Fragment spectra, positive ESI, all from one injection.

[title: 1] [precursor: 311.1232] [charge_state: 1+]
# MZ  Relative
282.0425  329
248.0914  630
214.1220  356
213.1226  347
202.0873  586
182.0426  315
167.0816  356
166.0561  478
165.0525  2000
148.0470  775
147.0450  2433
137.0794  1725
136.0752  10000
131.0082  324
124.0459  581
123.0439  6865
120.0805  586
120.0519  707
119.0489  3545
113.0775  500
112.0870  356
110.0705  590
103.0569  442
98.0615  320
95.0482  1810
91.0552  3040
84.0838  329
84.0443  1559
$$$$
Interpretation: [M+H]+ of C14H18N2O6: Glutamyltyrosine, NC(CCC(=O)NC(Cc1ccc(O)cc1)C(=O)O)C(=O)O. Class: Carboxylic acids and derivatives. Eluted at 1.5 min.
Peak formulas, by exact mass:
  84.0443 C4H6NO+
  95.0482 C6H7O+
  119.0489 C8H7O+
  120.0805 C8H10N+ phenylalanine immonium
  123.0439 C7H7O2+
  136.0752 C8H10NO+ tyrosine immonium
  248.0914 C13H14NO4+ (CH5NO2 lost)
Possible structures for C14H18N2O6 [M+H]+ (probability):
  Glutamyltyrosine, NC(CCC(=O)NC(Cc1ccc(O)cc1)C(=O)O)C(=O)O 90%
  not listed 10%

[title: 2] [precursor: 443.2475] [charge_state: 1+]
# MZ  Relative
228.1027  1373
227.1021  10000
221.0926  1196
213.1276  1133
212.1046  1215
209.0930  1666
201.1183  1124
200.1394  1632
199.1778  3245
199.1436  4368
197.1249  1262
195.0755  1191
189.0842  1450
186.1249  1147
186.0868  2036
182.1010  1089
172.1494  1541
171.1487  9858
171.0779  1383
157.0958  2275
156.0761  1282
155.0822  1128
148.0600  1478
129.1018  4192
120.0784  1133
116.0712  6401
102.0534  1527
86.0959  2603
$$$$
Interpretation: C20H35N4O7+; most likely C20H34N4O7 as [M+H]+. No structure assigned. Eluted at 2.7 min.
Peak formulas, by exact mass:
  86.0959 C5H12N+
  116.0712 C5H10NO2+
  129.1018 C6H13N2O+
  148.0600 C5H10NO4+
  156.0761 C6H10N3O2+
  157.0958 C7H13N2O2+
  171.0779 C10H9N3+•
  171.1487 C9H19N2O+
  182.1010 C6H16NO5+
  186.0868 C7H12N3O3+
  195.0755 C9H11N2O3+
  197.1249 C5H17N4O4+
  199.1436 C10H19N2O2+
  200.1394 C9H18N3O2+
  209.0930 C13H11N3+•
  213.1276 C15H17O+
  221.0926 C11H13N2O3+
  227.1021 C10H15N2O4+
Possible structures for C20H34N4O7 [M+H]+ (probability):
  CC(C)C(N)C(=O)NC(C(=O)NC(CCC(=O)O)C(=O)N1CCCC1C(=O)O)C(C)C (in silico) 15%
  CCC(C)C(NC(=O)C(C)(C)N)C(=O)NC(CCC(=O)O)C(=O)N1CCCC1C(=O)O (in silico) 4%
  not listed 81%

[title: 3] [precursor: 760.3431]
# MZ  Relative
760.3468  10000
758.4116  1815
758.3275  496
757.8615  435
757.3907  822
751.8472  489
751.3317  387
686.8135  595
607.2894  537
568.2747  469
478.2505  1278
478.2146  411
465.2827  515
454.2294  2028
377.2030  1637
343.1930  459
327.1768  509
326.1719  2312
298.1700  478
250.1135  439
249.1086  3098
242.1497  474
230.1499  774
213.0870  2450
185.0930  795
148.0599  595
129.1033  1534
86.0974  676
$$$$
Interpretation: No annotation. Eluted at 2.8 min.

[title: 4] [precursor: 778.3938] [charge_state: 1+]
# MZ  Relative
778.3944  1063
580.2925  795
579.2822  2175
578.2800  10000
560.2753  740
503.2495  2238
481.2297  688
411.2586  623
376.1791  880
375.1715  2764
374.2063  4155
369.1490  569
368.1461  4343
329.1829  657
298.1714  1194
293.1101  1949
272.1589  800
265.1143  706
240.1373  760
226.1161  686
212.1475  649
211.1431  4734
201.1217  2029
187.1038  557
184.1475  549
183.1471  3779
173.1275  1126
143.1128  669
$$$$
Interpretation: C36H56N7O12+; most likely C36H55N7O12 as [M+H]+. No structure assigned. Class: Polypeptides. Eluted at 3.4 min.
Peak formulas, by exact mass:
  173.1275 C8H17N2O2+
  211.1431 C11H19N2O2+
  240.1373 C16H18NO+
  265.1143 C8H17N4O6+
  272.1589 C12H22N3O4+
  298.1714 C9H24N5O6+
  778.3944 C36H56N7O12+ (precursor)

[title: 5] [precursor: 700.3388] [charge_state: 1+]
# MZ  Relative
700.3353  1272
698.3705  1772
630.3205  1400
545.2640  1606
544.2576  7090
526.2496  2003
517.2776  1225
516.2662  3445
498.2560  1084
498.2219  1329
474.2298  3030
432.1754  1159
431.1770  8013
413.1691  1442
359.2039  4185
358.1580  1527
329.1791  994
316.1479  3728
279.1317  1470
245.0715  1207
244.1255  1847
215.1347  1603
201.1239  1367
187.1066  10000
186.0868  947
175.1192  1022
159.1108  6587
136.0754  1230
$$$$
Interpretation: Formula C38H43F2N7O4 ([M+H]+), rings plus double bonds: 20. No structure assigned. Eluted at 3.5 min.
Peak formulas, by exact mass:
  136.0754 C8H10NO+
  175.1192 C6H15N4O2+
  187.1066 C8H15N2O3+
  201.1239 C9H17N2O3+
  215.1347 C11H17F2N2+
  244.1255 C11H16F2N3O+
  700.3353 C38H44F2N7O4+ (precursor)

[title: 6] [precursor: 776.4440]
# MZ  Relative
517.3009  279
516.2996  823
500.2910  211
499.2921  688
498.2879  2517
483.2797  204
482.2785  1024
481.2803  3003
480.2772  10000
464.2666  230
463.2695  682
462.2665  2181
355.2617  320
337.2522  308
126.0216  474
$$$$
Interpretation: Unknown. Eluted at 4.1 min.

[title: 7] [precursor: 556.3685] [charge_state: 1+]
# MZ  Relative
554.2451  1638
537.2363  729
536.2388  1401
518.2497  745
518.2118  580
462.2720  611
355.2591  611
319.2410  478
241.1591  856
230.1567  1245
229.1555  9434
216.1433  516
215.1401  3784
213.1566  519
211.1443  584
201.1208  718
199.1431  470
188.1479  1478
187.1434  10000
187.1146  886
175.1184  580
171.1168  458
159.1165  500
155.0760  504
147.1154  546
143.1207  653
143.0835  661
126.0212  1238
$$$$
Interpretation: C27H50N5O7+; most likely C27H49N5O7 as [M+H]+. No structure assigned. Eluted at 4.2 min.
Peak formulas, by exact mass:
  147.1154 C11H15+
  159.1165 C12H15+
  171.1168 C13H15+
  175.1184 C6H15N4O2+
  187.1434 C9H19N2O2+
  199.1431 C10H19N2O2+
  211.1443 C11H19N2O2+
  215.1401 C13H17N3+•
  229.1555 C11H21N2O3+
  241.1591 C17H21O+
  319.2410 C24H31+
  355.2591 C19H35N2O4+

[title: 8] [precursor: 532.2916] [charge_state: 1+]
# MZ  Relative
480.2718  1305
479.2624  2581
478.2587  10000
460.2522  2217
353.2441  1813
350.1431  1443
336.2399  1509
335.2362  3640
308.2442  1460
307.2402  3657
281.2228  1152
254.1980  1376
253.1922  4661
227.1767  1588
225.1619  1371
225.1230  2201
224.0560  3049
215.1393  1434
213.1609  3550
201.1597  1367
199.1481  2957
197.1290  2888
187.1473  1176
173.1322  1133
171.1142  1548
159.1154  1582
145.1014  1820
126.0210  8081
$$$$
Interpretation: C26H46NO8S+; most likely C26H45NO8S as [M+H]+. No structure assigned. Class: Steroids and steroid derivatives. Eluted at 4.3 min.
Peak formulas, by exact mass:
  126.0210 C2H8NO3S+
  145.1014 C11H13+
  159.1154 C12H15+
  173.1322 C13H17+
  187.1473 C14H19+
  199.1481 C15H19+
  224.0560 C10H10NO5+
  225.1619 C17H21+
  307.2402 C23H31+
  335.2362 C24H31O+
  460.2522 C26H38NO4S+ (H8O4 lost)
Possible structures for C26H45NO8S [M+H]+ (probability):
  CC(CC(O)C(=O)NCCS(=O)(=O)O)C1CCC2C3C(O)CC4CC(O)CCC4(C)C3CC(O)C12C 45%
  CC(CC(O)C(=O)NCCS(=O)(=O)O)C1CC(O)C2C3C(O)CC4CC(O)CCC4(C)C3CCC12C 7%
  not listed 48%

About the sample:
Source: Mus musculus
Instrument: maXis
This injection: background: antibiotic treated (ampicillin, vancomycin, neomycin, metronidazole); health: healthy; extract: methanol-water (7:3); material: duodenum; method: C18 reverse phase, ESI positive, maXis Impact HD; treatment: gavage of Glycocholic acid
Title: Antibiotic Mice All Tissue
Accession: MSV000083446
